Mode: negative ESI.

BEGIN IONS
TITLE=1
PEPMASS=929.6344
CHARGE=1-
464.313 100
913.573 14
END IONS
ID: Ion formula C46H95N2O12P2-; adduct and structure open. Class: Glycerophospholipids. Another ion of the same compound would help confirm this. Estimated probability 0.98. Observed at 180 s. Collision energy 30.

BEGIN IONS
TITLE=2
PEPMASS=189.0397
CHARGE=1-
41.005 4 C2HO-
58.008 7
69.000 15 C3HO2-
70.005 4
71.013 13 C3H3O2-
73.028 12 C3H5O2-
86.000 76
96.991 4 C4HO3- (loss of C3H8O3)
98.002 16
99.008 100 C4H3O3- (loss of C3H6O3)
113.996 11
129.019 48 C5H5O4- (loss of C2H4O2)
174.014 6
END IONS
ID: Ion formula C7H9O6-; adduct and structure open. Estimated probability 0.91. Observed at 218 s. Collision energy 30.

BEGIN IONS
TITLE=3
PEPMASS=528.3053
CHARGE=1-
196.036 7 C5H11NO5P-
287.278 5
331.262 100 C22H35O2-
528.305 33 precursor
END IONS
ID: LPE 22:4, C27H48NO7P, [M-H]-; lysophosphatidylethanolamine by its class-specific fragments. Observed at 187 s. Collision energy 30.

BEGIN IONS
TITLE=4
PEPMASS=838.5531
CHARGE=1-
419.252 2
494.230 3 C25H37NO7P-
751.524 33 C43H76O8P- (loss of C3H5NO2)
838.558 100 precursor
END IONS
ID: Lipid PS 40:4 (C46H82NO10P, [M-H]-); chains and positions are not fixed. Estimated probability 0.97. Observed at 183 s. Collision energy 30.

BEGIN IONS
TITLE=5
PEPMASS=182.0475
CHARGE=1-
79.957 100
80.966 9 HO3S-
136.992 9 C3H5O4S- (loss of C2H7N)
182.048 11 precursor
END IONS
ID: Ion C5H12NO4S-, likely [M-H]- of C5H13NO4S; structure open. Class: Organic sulfonic acids and derivatives. Estimated probability 0.98. Observed at 217 s. Collision energy 30.
Ranked candidates for C5H13NO4S [M-H]-: CN(C)C(O)CCS(=O)(=O)O (in silico) (14%); not listed (86%)

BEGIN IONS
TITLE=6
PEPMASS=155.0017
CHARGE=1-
59.015 27 C2H3O2- (loss of CH4O3S)
79.957 100
94.981 36 CH3O3S- (loss of C2H4O2)
END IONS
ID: Ion formula C3H7O5S-; adduct and structure open. Estimated probability 1.00. Observed at 203 s. Collision energy 30.

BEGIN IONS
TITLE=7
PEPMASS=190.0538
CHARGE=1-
46.996 100 CH3S-
59.016 6
84.046 20 C4H6NO-
100.039 4
END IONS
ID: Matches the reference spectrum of N-acetyl-dl-methionine. Formula C7H13NO3S, ion [M-H]-, structure CSCCC(N=C(C)O)C(=O)O. Compound class: Organic acids and derivatives / Carboxylic acids and derivatives. Observed at 185 s. Collision energy 30.

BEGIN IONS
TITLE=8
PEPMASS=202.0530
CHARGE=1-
59.014 100 C2H3O2-
60.018 11
73.012 5 C3H5S-
108.048 6
END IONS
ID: Precursor ion composition C8H12NO3S-; no structure assigned. Observed at 189 s. Collision energy 30.

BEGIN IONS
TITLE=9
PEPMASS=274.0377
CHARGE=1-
107.050 32 C7H7O-
119.053 41
148.069 9
150.093 63 C9H12NO-
194.082 100 C10H12NO3- (loss of SO3)
END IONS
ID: Ion C10H12NO6S-, likely [M-H]- of C10H13NO6S; structure open. Estimated probability 0.86. Observed at 182 s. Collision energy 30.

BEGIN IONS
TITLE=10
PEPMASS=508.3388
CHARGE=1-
283.263 100 C18H35O2-
311.291 12
508.340 31 precursor
END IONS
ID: [M-H]- of LPE 20:0, C25H52NO7P (rule-based lipid annotation). Observed at 183 s. Collision energy 30.

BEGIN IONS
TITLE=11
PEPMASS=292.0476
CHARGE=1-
70.029 20 C3H4NO-
73.012 100 C3H5S-
101.005 15 C4H5OS-
120.013 8 C3H6NO2S-
144.998 62
148.006 33 C4H6NO3S-
END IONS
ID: Ion formula C10H14NO7S-; adduct and structure open. Another ion of the same compound would help confirm this. Estimated probability 0.92. Observed at 192 s. Collision energy 30.

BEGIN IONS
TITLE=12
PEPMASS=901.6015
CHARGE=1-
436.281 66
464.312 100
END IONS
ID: Ion formula C44H91N2O12P2-; adduct and structure open. Another ion of the same compound would help confirm this. Estimated probability 0.98. Observed at 181 s. Collision energy 30.

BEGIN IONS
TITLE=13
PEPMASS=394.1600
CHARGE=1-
74.027 6
127.052 8 C5H7N2O2-
145.060 13 C5H9N2O3-
146.059 16 C9H8NO-
154.062 5 C6H8N3O2-
158.091 15 C6H12N3O2-
164.070 17 C9H10NO2-
186.054 5 C11H8NO2-
204.069 5
214.083 5 C8H12N3O4-
231.112 7 C13H15N2O2-
275.102 8 C14H15N2O4-
288.135 10 C15H18N3O3-
350.135 100 C16H20N3O6- (loss of C2H4O)
END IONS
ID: Ion C18H24N3O7-, likely [M-H]- of C18H25N3O7; structure open. Estimated probability 0.97. Observed at 212 s. Collision energy 30.
Ranked candidates for C18H25N3O7 [M-H]-: Glu-Phe-Thr, CC(O)C(NC(=O)C(Cc1ccccc1)NC(=O)C(N)CCC(=O)O)C(=O)O (20%); not listed (80%)

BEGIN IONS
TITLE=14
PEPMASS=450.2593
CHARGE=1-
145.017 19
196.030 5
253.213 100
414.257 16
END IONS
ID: lysophosphatidylethanolamine; LPE 16:1; C21H42NO7P; [M-H]-. The chain is known only by its carbons and double bonds. Observed at 194 s. Collision energy 30.

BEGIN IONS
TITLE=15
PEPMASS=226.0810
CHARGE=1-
42.000 47 CNO-
45.993 6
59.016 7
61.989 100
93.044 44
102.019 27 C3H4NO3-
END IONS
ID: Ion formula C9H12N3O4-; adduct and structure open. Estimated probability 0.96. Observed at 196 s. Collision energy 30.

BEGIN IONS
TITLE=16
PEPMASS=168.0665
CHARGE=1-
40.020 22 C2H2N-
41.003 15 C2HO-
41.998 33 CNO-
55.021 38 C3H3O-
57.036 52 C3H5O-
66.035 65 C4H4N-
68.014 19 C3H2NO-
68.998 62 C3HO2- (loss of C5H9NO)
69.034 100 C4H5O- (loss of C4H5NO2)
85.031 42 C4H5O2- (loss of C4H5NO)
92.052 33
122.061 63 C7H8NO- (loss of CH2O2)
123.007 13
132.868 53
150.054 56 C8H8NO2- (loss of H2O)
END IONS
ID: Tentative composition C8H10NO3-. Estimated probability 0.81. Observed at 189 s. Collision energy 30.

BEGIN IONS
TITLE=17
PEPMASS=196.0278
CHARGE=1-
59.014 52 C2H3O2-
79.957 100
80.966 31 HO3S-
100.038 5
136.992 92 C3H5O4S- (loss of C2H5NO)
154.016 14 C3H8NO4S- (loss of C2H2O)
196.024 27
END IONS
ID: Ion C5H10NO5S-, likely [M-H]- of C5H11NO5S; structure open. Class: Organic sulfonic acids and derivatives. Estimated probability 1.00. Observed at 213 s. Collision energy 30.
Ranked candidates for C5H11NO5S [M-H]-: CC(=O)NC(CO)CS(=O)(=O)O (in silico) (6%); 3-[acetyl(hydroxy)amino]propane-1-sulfonic acid, CC(=O)N(O)CCCS(=O)(=O)O (5%); not listed (89%)

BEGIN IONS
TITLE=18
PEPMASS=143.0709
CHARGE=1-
43.018 29 C2H3O-
55.018 44 C3H3O- (loss of C4H8O2)
59.014 17 C2H3O2- (loss of C5H8O)
69.035 62 C4H5O- (loss of C3H6O2)
71.013 50 C3H3O2- (loss of C4H8O)
71.048 100 C4H7O- (loss of C3H4O2)
81.074 13
END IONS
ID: Ion formula C7H11O3-; adduct and structure open. Estimated probability 1.00. Observed at 185 s. Collision energy 30.

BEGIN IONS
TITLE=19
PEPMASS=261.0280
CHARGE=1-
96.959 100 HO4S-
261.028 28 precursor
END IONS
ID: Ion C6H13O9S-, likely [M-H]- of C6H14O9S; structure open. Class: Organic sulfuric acids and derivatives. Estimated probability 1.00. Observed at 216 s. Collision energy 30.
Ranked candidates for C6H14O9S [M-H]-: O=S(=O)(O)OCC(O)C(O)C(O)C(O)CO (in silico) (11%); not listed (89%)

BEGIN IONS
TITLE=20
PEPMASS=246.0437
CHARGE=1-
41.999 20 CNO-
69.036 15 C4H5O-
74.008 16 C2H4NS-
78.036 21
84.046 24 C4H6NO-
92.053 17
93.035 27 C6H5O-
94.031 27
96.047 89 C5H6NO-
108.047 67 C6H6NO-
120.046 100 C7H6NO-
122.062 62 C7H8NO-
124.026 23 C2H6NO5-
138.056 100 C7H8NO2-
140.033 29 C6H6NO3-
142.034 18 C6H8NOS-
150.058 21
168.066 19 C8H10NO3- (loss of CH2O2S)
END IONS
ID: Ion C9H12NO5S-, likely [M-H]- of C9H13NO5S; structure open. Estimated probability 0.99. Observed at 189 s. Collision energy 30.

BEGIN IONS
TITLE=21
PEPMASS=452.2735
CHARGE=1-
196.040 5
255.231 100 C16H31O2-
END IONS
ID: Level 3: LPE 16:0 | C21H44NO7P | [M-H]-. Observed at 192 s. Collision energy 30.

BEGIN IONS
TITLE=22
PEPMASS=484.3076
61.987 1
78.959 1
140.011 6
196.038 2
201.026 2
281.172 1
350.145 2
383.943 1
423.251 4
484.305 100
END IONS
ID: Unassigned. Observed at 212 s. Collision energy 30.

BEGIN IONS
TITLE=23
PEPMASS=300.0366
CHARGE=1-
59.018 17
61.989 19
96.956 38
138.971 74 C2H3O5S-
180.984 51
198.990 100
218.004 24
300.039 85 precursor
END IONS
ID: Ion formula C8H14NO9S-; adduct and structure open. Class: Organooxygen compounds. Estimated probability 1.00. Observed at 194 s. Collision energy 30.

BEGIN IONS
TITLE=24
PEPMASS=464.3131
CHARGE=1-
78.959 2 O3P-
140.012 5
196.038 14
267.269 7 C18H35O-
403.261 4 C21H40O5P- (loss of C2H7NO)
464.315 100 precursor
END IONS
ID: Ion formula C23H47NO6P-; adduct and structure open. Class: Glycerophospholipids. May be an in-source fragment. Estimated probability 1.00. Observed at 180 s. Collision energy 30.

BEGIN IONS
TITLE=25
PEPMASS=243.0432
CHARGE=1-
59.012 4 C2H3O2-
61.989 73
68.052 4 C4H6N-
74.992 100 C2H3OS-
96.047 13 C5H6NO-
216.032 16 C8H10NO4S- (loss of HCN)
241.174 4
END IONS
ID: Ion formula C9H11N2O4S-; adduct and structure open. Class: Carboxylic acids and derivatives. Estimated probability 0.95. Observed at 208 s. Collision energy 30.

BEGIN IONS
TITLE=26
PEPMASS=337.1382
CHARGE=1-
88.040 89 C3H6NO2-
99.058 8 C4H7N2O-
101.073 29 C4H9N2O-
112.005 11 C4H2NO3-
113.076 11
119.053 12
127.054 9 C10H7-
129.071 15 C10H9-
142.063 16
145.061 10 C5H9N2O3-
147.047 10 C9H7O2-
157.061 18 C6H9N2O3-
160.070 17
186.059 72
204.061 46
231.114 48 C13H15N2O2-
275.104 18 C14H15N2O4- (loss of C2H6O2)
293.111 100 C14H17N2O5- (loss of C2H4O)
END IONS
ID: Ion C16H21N2O6-, likely [M-H]- of C16H22N2O6; structure open. Class: Carboxylic acids and derivatives. Estimated probability 0.95. Observed at 181 s. Collision energy 30.
Ranked candidates for C16H22N2O6 [M-H]-: CC(NC(=O)C(NC(=O)C(O)Cc1ccccc1)C(C)O)C(=O)O (in silico) (19%); not listed (81%)

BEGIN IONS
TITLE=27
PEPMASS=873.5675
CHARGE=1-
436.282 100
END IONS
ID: Ion formula C42H87N2O12P2-; adduct and structure open. Class: Glycerophospholipids. Another ion of the same compound would help confirm this. Estimated probability 0.98. Observed at 182 s. Collision energy 30.

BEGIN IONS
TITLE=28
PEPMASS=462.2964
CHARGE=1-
78.959 3 O3P-
140.011 6 C2H7NO4P-
196.037 17 C5H11NO5P-
265.253 9 C18H33O-
401.244 5 C21H38O5P- (loss of C2H7NO)
462.298 100 precursor
END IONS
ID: Ion formula C23H45NO6P-; adduct and structure open. Class: Glycerophospholipids. Estimated probability 0.99. Observed at 182 s. Collision energy 30.

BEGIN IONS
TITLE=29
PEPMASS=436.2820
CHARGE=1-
78.959 5 O3P-
140.012 10
196.038 23
239.239 14 C16H31O-
375.229 7 C19H36O5P- (loss of C2H7NO)
436.283 100 precursor
END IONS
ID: Ion formula C21H43NO6P-; adduct and structure open. Class: Glycerophospholipids. Estimated probability 1.00. Observed at 184 s. Collision energy 30.

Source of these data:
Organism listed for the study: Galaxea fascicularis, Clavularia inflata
Instrument: ABI Sciex 6600 TripleTOF
Study design: Two symbiotic corals, the stony coral Galaxea fascicularis and the soft coral Clavularia inflata, were exposed to acute heat stress (33 °C for 72 h) or kept at 27 °C. Whole holobiont metabolomes were compared to identify lineage-specific thermal responses.
Method: HILIC, negative mode
Time: 72 h
Treatment: control (27 °C)
Material: whole coral holobiont
Sample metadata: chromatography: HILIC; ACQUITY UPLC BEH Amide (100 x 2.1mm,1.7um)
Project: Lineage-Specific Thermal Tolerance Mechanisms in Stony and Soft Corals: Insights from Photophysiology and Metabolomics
